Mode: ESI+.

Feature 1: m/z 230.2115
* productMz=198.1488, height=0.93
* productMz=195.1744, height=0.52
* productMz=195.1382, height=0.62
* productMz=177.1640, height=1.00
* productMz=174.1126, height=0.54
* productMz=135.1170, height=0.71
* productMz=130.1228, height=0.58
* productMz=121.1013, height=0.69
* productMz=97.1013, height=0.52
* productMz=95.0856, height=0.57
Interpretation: Ion formula C13H28NO2+; adduct and structure open. (p = 1.00). Observed at 7.7 min.
Peak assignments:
95.0856 C7H11+
97.1013 C7H13+
121.1013 C9H13+
130.1228 C7H16NO+
135.1170 C10H15+
177.1640 C13H21+
195.1744 C13H23O+

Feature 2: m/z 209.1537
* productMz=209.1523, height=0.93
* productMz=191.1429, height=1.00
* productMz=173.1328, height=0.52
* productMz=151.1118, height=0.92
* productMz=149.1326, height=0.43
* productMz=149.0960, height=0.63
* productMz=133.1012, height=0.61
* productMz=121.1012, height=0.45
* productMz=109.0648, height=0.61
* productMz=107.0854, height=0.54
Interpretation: Unassigned. Observed at 7.8 min.

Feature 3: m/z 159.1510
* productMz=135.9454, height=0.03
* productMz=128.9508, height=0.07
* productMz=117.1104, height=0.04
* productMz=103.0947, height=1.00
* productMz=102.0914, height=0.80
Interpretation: Unassigned. Observed at 8.3 min.

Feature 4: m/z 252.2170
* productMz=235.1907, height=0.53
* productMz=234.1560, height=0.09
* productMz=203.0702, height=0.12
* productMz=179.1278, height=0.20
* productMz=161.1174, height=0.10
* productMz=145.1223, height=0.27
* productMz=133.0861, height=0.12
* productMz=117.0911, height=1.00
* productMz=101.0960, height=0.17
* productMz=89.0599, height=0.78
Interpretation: C12H30NO4+; most likely C12H26O4 as [M+NH4]+. No structure assigned. (p = 0.98). Observed at 7.8 min.
Candidates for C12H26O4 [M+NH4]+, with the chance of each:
1-[2-[2-(2-ethoxyethoxy)ethoxy]ethoxy]butane, CCCCOCCOCCOCCOCC (in silico) 0.11
something else 0.89
Peak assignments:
89.0599 C4H9O2+
101.0960 C6H13O+
117.0911 C6H13O2+
133.0861 C6H13O3+
179.1278 C8H19O4+
235.1907 C12H27O4+

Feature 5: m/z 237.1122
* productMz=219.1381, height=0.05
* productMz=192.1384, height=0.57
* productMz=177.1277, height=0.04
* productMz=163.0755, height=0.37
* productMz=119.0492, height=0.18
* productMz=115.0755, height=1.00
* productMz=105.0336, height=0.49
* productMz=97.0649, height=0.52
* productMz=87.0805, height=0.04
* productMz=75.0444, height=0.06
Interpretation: C13H17O4+; most likely C13H16O4 as [M+H]+. No structure assigned. (p = 0.98). Observed at 8.2 min.
Peak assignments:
75.0444 C3H7O2+
87.0805 C5H11O+
97.0649 C6H9O+
105.0336 C7H5O+
115.0755 C6H11O2+
119.0492 C8H7O+
163.0755 C10H11O2+

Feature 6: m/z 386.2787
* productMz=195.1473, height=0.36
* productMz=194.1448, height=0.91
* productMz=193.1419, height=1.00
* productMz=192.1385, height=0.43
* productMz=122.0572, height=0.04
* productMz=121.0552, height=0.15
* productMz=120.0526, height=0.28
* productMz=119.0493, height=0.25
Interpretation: Not annotated. Observed at 8.0 min.

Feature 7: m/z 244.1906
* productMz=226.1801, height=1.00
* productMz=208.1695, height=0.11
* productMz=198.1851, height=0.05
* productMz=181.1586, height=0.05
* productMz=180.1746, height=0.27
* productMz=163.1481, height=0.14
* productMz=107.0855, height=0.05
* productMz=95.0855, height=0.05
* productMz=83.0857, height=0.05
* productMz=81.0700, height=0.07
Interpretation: C13H26NO3+; most likely C13H25NO3 as [M+H]+. No structure assigned. (p = 0.99). Observed at 7.5 min.
Candidates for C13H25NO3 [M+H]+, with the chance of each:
13-amino-13-oxotridecanoic acid, NC(=O)CCCCCCCCCCCC(=O)O (in silico) 0.21
something else 0.79
Peak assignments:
81.0700 C6H9+
83.0857 C6H11+
95.0855 C7H11+
107.0855 C8H11+
163.1481 C12H19+
180.1746 C12H22N+
181.1586 C12H21O+
198.1851 C12H24NO+
208.1695 C13H22NO+
226.1801 C13H24NO2+

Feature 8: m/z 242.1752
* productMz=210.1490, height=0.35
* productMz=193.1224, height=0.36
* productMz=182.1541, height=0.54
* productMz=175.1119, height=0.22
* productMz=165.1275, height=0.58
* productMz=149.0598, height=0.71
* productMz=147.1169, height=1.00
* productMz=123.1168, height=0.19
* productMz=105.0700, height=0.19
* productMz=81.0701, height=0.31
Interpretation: Ion formula C13H24NO3+; adduct and structure open. Class: Fatty Acyls. (p = 1.00). Observed at 7.8 min.
Peak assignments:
81.0701 C6H9+
105.0700 C8H9+
123.1168 C9H15+
147.1169 C11H15+
165.1275 C11H17O+
175.1119 C12H15O+
182.1541 C11H20NO+
193.1224 C12H17O2+
210.1490 C12H20NO2+

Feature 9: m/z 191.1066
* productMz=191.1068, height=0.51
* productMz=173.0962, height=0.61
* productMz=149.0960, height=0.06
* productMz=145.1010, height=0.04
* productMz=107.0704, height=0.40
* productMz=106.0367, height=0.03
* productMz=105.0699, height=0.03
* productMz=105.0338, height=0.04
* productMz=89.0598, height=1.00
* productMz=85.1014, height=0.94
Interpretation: Ion formula C12H15O2+; adduct and structure open. (p = 1.00). Observed at 7.6 min.
Peak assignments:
149.0960 C10H13O+
173.0962 C12H13O+
191.1068 C12H15O2+ (precursor)

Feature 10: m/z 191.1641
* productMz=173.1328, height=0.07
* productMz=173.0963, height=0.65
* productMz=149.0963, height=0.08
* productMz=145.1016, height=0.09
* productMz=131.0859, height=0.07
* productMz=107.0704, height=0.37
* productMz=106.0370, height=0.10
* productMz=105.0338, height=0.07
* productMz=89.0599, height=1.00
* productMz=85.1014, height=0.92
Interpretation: C10H23O3+; most likely C10H22O3 as [M+H]+. No structure assigned. Class: Organooxygen compounds. (p = 0.99). Observed at 7.6 min.
Candidates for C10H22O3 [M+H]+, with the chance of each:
2-[2-(Hexyloxy)ethoxy]ethanol, CCCCCCOCCOCCO 0.29
2-[2-(3-methylpentoxy)ethoxy]ethanol, CCC(C)CCOCCOCCO 0.04
something else 0.67
Peak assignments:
85.1014 C6H13+
89.0599 C4H9O2+
107.0704 C4H11O3+

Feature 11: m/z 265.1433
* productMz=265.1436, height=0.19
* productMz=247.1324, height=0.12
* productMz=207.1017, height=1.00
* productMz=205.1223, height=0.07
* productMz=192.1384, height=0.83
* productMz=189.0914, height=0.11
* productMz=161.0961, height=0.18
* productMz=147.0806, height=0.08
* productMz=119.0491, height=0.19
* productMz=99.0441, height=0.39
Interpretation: Ion formula C15H21O4+; adduct and structure open. (p = 1.00). Observed at 8.0 min.
Peak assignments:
99.0441 C5H7O2+
119.0491 C8H7O+
147.0806 C10H11O+
161.0961 C11H13O+
189.0914 C12H13O2+
205.1223 C13H17O2+
207.1017 C12H15O3+
247.1324 C15H19O3+
265.1436 C15H21O4+ (precursor)

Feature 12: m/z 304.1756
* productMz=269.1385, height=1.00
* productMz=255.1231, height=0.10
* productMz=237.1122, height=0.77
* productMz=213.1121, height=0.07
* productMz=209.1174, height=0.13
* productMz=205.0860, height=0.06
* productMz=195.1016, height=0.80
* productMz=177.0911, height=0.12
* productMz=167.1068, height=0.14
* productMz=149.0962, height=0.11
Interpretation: Ion formula C14H26NO6+; adduct and structure open. (p = 1.00). Observed at 7.4 min.
Peak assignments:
149.0962 C10H13O+
167.1068 C10H15O2+
177.0911 C11H13O2+
195.1016 C11H15O3+
205.0860 C12H13O3+
209.1174 C12H17O3+
213.1121 C11H17O4+
237.1122 C13H17O4+
255.1231 C13H19O5+
269.1385 C14H21O5+

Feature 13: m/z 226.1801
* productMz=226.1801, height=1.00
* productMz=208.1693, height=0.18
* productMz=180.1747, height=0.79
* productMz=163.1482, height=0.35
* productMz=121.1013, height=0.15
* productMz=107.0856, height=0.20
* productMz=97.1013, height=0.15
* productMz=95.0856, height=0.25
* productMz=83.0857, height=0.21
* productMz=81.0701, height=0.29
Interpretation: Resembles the [M+H-H2O]+ spectrum of Brassylic acid (O=C(O)CCCCCCCCCCCC(=O)O, m/z 227.1642); the precursor differs by +HN -O. 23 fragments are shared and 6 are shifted. Ion formula C13H24NO2+. The link is tentative. Co-elutes with scan 7, which gives this ion as a fragment: possibly formed in the source. Observed at 7.5 min.
Peak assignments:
81.0701 C6H9+
83.0857 C6H11+
95.0856 C7H11+
97.1013 C7H13+
107.0856 C8H11+
121.1013 C9H13+
163.1482 C12H19+
180.1747 C12H22N+
208.1693 C13H22NO+
226.1801 C13H24NO2+ (precursor)

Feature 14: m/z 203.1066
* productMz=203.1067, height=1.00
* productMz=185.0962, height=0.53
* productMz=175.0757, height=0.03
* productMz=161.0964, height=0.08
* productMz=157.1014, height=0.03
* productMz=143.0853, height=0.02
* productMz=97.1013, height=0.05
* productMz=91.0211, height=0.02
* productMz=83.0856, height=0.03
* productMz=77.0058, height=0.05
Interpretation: Ion formula C13H15O2+; adduct and structure open. (p = 1.00). Observed at 7.8 min.
Peak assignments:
83.0856 C6H11+
143.0853 C11H11+
157.1014 C12H13+
161.0964 C11H13O+
175.0757 C11H11O2+
185.0962 C13H13O+
203.1067 C13H15O2+ (precursor)

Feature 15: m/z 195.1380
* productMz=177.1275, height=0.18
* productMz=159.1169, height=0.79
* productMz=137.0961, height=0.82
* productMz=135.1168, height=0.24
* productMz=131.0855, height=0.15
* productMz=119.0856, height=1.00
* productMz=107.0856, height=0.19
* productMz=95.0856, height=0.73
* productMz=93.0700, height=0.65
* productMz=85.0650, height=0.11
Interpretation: Ion formula C12H19O2+; adduct and structure open. (p = 1.00). Observed at 7.4 min.
Peak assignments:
85.0650 C5H9O+
93.0700 C7H9+
95.0856 C7H11+
107.0856 C8H11+
119.0856 C9H11+
131.0855 C10H11+
135.1168 C10H15+
137.0961 C9H13O+
159.1169 C12H15+
177.1275 C12H17O+

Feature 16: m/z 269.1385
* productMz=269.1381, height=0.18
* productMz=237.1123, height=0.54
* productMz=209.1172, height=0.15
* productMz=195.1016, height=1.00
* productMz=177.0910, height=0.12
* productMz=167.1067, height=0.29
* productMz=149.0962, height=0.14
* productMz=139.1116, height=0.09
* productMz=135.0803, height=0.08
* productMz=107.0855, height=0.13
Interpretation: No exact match. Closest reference: Methyl jasmonate, CCC=CCC1C(=O)CCC1CC(=O)OC ([M+H]+ 225.1485), shifted by +43.9898 (+CO2). (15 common, 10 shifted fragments) Likely C14H20O5, observed as [M+H]+. Treat the relationship as a lead only. Possibly an in-source product of scan 12. Observed at 7.4 min.
Peak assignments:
107.0855 C8H11+
149.0962 C10H13O+
167.1067 C10H15O2+
177.0910 C11H13O2+
195.1016 C11H15O3+
209.1172 C12H17O3+
237.1123 C13H17O4+
269.1381 C14H21O5+ (precursor)

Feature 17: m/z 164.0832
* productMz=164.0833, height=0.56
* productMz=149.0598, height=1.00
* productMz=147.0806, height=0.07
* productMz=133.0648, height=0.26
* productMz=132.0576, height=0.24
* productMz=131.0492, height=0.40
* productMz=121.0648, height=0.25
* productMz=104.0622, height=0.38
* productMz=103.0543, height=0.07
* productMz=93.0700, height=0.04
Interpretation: Formula only (level 4): ion C10H12O2+; adduct uncertain. Observed at 8.1 min.
Peak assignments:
93.0700 C7H9+
103.0543 C8H7+
104.0622 C8H8+•
121.0648 C8H9O+
131.0492 C9H7O+
132.0576 C9H8O+•
133.0648 C9H9O+
147.0806 C10H11O+
149.0598 C9H9O2+
164.0833 C10H12O2+ (precursor)

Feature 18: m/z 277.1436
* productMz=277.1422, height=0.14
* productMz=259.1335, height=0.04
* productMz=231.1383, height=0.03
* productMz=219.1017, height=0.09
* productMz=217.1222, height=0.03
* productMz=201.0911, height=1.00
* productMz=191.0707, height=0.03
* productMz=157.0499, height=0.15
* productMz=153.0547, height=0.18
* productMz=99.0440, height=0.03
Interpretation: Ion formula C16H21O4+; adduct and structure open. (p = 0.94). Observed at 7.4 min.
Peak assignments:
153.0547 C8H9O3+
157.0499 C7H9O4+
201.0911 C13H13O2+
219.1017 C13H15O3+
259.1335 C16H19O3+
277.1422 C16H21O4+ (precursor)

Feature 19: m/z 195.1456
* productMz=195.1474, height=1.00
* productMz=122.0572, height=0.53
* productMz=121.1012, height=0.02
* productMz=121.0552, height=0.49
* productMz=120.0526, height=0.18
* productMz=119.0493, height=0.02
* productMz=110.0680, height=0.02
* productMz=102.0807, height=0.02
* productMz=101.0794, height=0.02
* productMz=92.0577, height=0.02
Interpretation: No annotation. Observed at 8.0 min.

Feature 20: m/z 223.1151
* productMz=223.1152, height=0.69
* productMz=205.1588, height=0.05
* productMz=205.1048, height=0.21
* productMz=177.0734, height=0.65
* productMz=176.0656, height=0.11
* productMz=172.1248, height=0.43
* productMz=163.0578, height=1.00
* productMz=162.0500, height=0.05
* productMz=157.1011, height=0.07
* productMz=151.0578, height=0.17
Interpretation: Ion formula C13H19OS+; adduct and structure open. Class: Thiophenols. (p = 1.00). Observed at 8.1 min.
Peak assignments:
151.0578 C9H11S+
157.1011 C12H13+
163.0578 C10H11S+
172.1248 C13H16+•
176.0656 C11H12S+•
177.0734 C11H13S+
205.1048 C13H17S+
223.1152 C13H19OS+ (precursor)

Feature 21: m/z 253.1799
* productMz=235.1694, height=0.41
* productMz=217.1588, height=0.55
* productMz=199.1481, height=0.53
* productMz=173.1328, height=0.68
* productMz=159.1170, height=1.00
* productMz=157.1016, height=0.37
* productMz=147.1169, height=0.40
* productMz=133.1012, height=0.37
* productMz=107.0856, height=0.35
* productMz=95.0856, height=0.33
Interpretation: C15H25O3+; most likely C15H24O3 as [M+H]+. No structure assigned. (p = 0.83). Observed at 8.2 min.
Peak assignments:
95.0856 C7H11+
107.0856 C8H11+
133.1012 C10H13+
147.1169 C11H15+
157.1016 C12H13+
159.1170 C12H15+
173.1328 C13H17+
199.1481 C15H19+
217.1588 C15H21O+
235.1694 C15H23O2+

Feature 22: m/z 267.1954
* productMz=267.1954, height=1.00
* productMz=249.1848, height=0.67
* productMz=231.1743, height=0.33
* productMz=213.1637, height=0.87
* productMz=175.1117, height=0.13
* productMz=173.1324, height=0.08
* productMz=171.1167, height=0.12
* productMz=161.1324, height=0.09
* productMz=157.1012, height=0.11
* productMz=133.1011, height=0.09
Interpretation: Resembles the [M+H-H2O]+ spectrum of aphidicolin (CC1(CO)C(O)CCC2(C)C1CCC1CC3CC12CCC3(O)CO, m/z 321.2424); the precursor differs by -C4H6. (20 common, 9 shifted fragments) That gives C16H27O3+. The formula is firmer than the structure. Observed at 7.5 min.
Peak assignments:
133.1011 C10H13+
161.1324 C12H17+
171.1167 C13H15+
173.1324 C13H17+
213.1637 C16H21+
231.1743 C16H23O+
249.1848 C16H25O2+
267.1954 C16H27O3+ (precursor)

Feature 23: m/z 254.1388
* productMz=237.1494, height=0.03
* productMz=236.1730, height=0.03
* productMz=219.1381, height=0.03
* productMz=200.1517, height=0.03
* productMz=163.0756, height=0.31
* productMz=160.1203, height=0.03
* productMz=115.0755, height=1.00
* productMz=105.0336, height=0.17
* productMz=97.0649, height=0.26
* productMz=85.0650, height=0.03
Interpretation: C13H20NO4+; most likely C13H16O4 as [M+NH4]+. No structure assigned. Class: Benzene and substituted derivatives. (p = 0.97). Observed at 8.2 min.
Peak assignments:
97.0649 C6H9O+
105.0336 C7H5O+
115.0755 C6H11O2+
163.0756 C10H11O2+

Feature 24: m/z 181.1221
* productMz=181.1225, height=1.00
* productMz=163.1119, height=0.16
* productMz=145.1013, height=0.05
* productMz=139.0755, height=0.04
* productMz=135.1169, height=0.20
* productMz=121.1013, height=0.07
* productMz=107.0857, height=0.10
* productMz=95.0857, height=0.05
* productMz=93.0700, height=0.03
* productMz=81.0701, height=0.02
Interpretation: [M+H]+, C11H16O2, CC1(C)CCCC2(C)OC(=O)C=C12, Dihydroactinidiolide [level 2]. Belongs to Organoheterocyclic compounds > Benzofurans. Observed at 8.0 min.
Peak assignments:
81.0701 C6H9+
93.0700 C7H9+
95.0857 C7H11+
107.0857 C8H11+
121.1013 C9H13+
135.1169 C10H15+
139.0755 C8H11O2+
145.1013 C11H13+
163.1119 C11H15O+
181.1225 C11H17O2+ (precursor)

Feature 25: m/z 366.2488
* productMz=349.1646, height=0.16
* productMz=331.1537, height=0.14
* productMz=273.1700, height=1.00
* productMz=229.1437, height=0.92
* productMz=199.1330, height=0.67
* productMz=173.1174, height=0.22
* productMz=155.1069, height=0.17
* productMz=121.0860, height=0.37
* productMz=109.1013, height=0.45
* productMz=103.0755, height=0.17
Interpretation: C17H36NO7+; most likely C17H32O7 as [M+NH4]+. No structure assigned. (p = 0.95). Observed at 7.6 min.
Peak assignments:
103.0755 C5H11O2+
109.1013 C8H13+
121.0860 C5H13O3+
155.1069 C9H15O2+
173.1174 C9H17O3+
199.1330 C11H19O3+
273.1700 C14H25O5+

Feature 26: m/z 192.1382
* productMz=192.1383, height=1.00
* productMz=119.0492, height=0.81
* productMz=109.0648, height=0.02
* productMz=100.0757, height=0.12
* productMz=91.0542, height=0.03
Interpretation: DEET, CCN(CC)C(=O)c1cccc(C)c1; C12H17NO, [M+H]+. No standard was run. (p = 0.94). Observed at 7.6 min.
Candidates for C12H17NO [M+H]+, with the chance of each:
DEET, CCN(CC)C(=O)c1cccc(C)c1 0.94
something else 0.06
Peak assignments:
100.0757 C5H10NO+
119.0492 C8H7O+
192.1383 C12H18NO+ (precursor)

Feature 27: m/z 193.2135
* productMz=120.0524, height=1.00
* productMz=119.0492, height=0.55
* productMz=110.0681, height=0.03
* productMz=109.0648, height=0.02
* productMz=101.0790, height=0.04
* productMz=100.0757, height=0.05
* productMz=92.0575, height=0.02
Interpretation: No annotation. Observed at 7.9 min.

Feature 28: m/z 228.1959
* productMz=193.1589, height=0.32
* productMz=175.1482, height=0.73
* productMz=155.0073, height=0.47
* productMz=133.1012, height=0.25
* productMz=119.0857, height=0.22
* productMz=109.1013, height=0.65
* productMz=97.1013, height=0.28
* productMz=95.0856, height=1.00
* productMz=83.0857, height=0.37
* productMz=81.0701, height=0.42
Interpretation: Ion formula C13H26NO2+; adduct and structure open. (p = 1.00). Observed at 8.2 min.
Peak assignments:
81.0701 C6H9+
83.0857 C6H11+
95.0856 C7H11+
97.1013 C7H13+
109.1013 C8H13+
119.0857 C9H11+
133.1012 C10H13+
175.1482 C13H19+
193.1589 C13H21O+

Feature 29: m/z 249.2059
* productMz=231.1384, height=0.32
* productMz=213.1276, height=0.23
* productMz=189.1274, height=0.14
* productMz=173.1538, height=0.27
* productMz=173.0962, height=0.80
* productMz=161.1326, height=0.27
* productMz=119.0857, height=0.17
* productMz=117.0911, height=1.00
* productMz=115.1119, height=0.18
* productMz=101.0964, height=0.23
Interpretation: C13H29O4+; most likely C13H28O4 as [M+H]+. No structure assigned. (p = 0.94). Observed at 8.0 min.
Peak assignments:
101.0964 C6H13O+
115.1119 C7H15O+
117.0911 C6H13O2+
119.0857 C9H11+
161.1326 C12H17+
173.1538 C10H21O2+

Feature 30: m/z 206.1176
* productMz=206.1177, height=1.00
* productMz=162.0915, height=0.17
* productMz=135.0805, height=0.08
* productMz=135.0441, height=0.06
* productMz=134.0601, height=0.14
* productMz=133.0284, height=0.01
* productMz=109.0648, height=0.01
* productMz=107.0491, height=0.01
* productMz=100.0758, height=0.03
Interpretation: Ion formula C12H16NO2+; adduct and structure open. (p = 1.00). Observed at 8.2 min.
Peak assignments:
100.0758 C5H10NO+
109.0648 C7H9O+
133.0284 C8H5O2+
134.0601 C8H8NO+
135.0441 C8H7O2+
135.0805 C9H11O+
162.0915 C10H12NO+
206.1177 C12H16NO2+ (precursor)

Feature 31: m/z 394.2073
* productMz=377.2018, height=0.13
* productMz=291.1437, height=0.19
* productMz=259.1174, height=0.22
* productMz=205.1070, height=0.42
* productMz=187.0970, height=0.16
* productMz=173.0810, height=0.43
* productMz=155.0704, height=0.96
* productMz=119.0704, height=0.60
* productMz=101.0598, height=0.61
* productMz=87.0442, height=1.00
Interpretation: C17H32NO9+; most likely C17H28O9 as [M+NH4]+. No structure assigned. Class: Carboxylic acids and derivatives. (p = 0.99). Observed at 7.6 min.
Peak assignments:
87.0442 C4H7O2+
101.0598 C5H9O2+
119.0704 C5H11O3+
155.0704 C8H11O3+
173.0810 C8H13O4+
187.0970 C9H15O4+
205.1070 C9H17O5+
259.1174 C12H19O6+
291.1437 C13H23O7+

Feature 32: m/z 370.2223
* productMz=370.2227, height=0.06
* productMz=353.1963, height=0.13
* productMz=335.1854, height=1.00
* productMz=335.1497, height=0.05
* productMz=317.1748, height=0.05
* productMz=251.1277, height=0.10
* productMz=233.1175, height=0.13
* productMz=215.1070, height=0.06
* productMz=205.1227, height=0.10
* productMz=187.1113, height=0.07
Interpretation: C19H32NO6+; most likely C19H28O6 as [M+NH4]+. No structure assigned. (p = 0.98). Observed at 7.5 min.
Peak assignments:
187.1113 C13H15O+
205.1227 C13H17O2+
251.1277 C14H19O4+
317.1748 C19H25O4+
335.1854 C19H27O5+
353.1963 C19H29O6+
370.2227 C19H32NO6+ (precursor)

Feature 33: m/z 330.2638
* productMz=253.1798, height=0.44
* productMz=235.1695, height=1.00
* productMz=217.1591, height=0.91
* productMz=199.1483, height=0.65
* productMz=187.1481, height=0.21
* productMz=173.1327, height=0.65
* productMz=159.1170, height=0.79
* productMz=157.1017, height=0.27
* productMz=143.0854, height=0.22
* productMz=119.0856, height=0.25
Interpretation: C18H36NO4+; most likely C18H32O4 as [M+NH4]+. No structure assigned. (p = 0.90). Observed at 8.1 min.
Peak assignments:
119.0856 C9H11+
143.0854 C11H11+
157.1017 C12H13+
159.1170 C12H15+
173.1327 C13H17+
199.1483 C15H19+
217.1591 C15H21O+
235.1695 C15H23O2+
253.1798 C15H25O3+

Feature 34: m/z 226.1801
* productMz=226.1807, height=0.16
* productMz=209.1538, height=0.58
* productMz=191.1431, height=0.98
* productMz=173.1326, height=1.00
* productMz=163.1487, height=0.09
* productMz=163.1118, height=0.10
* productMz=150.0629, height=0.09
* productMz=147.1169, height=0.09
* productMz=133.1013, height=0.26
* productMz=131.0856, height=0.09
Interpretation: Ion formula C13H24NO2+; adduct and structure open. (p = 1.00). Observed at 8.0 min.
Peak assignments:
131.0856 C10H11+
133.1013 C10H13+
147.1169 C11H15+
163.1118 C11H15O+
163.1487 C12H19+
173.1326 C13H17+
191.1431 C13H19O+
209.1538 C13H21O2+
226.1807 C13H24NO2+ (precursor)

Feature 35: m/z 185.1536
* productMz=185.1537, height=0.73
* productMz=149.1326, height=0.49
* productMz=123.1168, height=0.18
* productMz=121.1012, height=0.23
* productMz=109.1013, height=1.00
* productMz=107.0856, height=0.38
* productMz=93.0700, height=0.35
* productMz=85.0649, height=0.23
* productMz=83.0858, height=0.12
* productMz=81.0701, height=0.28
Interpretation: C11H21O2+; most likely C11H20O2 as [M+H]+. No structure assigned. (p = 0.91). Observed at 7.7 min.
Peak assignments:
81.0701 C6H9+
83.0858 C6H11+
85.0649 C5H9O+
93.0700 C7H9+
107.0856 C8H11+
109.1013 C8H13+
121.1012 C9H13+
123.1168 C9H15+
149.1326 C11H17+
185.1537 C11H21O2+ (precursor)

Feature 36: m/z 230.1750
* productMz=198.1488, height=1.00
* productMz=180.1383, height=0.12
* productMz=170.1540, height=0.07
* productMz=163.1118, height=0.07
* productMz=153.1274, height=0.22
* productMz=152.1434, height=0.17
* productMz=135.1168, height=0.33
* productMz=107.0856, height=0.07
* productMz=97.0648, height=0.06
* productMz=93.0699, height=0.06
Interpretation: C12H24NO3+; most likely C12H23NO3 as [M+H]+. No structure assigned. Class: Fatty Acyls. (p = 1.00). Observed at 7.5 min.
Peak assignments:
93.0699 C7H9+
97.0648 C6H9O+
107.0856 C8H11+
135.1168 C10H15+
152.1434 C10H18N+
153.1274 C10H17O+
163.1118 C11H15O+
170.1540 C10H20NO+
180.1383 C11H18NO+
198.1488 C11H20NO2+

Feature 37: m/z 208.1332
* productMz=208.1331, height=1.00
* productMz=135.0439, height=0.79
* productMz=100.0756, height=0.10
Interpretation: Ion formula C12H18NO2+; adduct and structure open. (p = 1.00). Observed at 7.4 min.
Peak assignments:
100.0756 C5H10NO+
135.0439 C8H7O2+
208.1331 C12H18NO2+ (precursor)

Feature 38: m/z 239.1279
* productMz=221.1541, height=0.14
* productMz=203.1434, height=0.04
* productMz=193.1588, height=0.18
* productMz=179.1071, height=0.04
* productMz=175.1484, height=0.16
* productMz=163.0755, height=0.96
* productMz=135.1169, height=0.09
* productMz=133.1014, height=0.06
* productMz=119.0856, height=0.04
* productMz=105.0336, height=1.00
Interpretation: C13H19O4+; most likely C13H18O4 as [M+H]+. No structure assigned. Class: Benzene and substituted derivatives. (p = 0.95). Observed at 8.1 min.
Peak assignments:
105.0336 C7H5O+
119.0856 C9H11+
133.1014 C10H13+
135.1169 C10H15+
163.0755 C10H11O2+
179.1071 C11H15O2+

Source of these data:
Source given for the study: environmental samples
MS platform: Q Exactive
Setting: coral reef
Material: reef water dissolved organic matter
Project: Moorea2021 Diel PearlJam Recharge
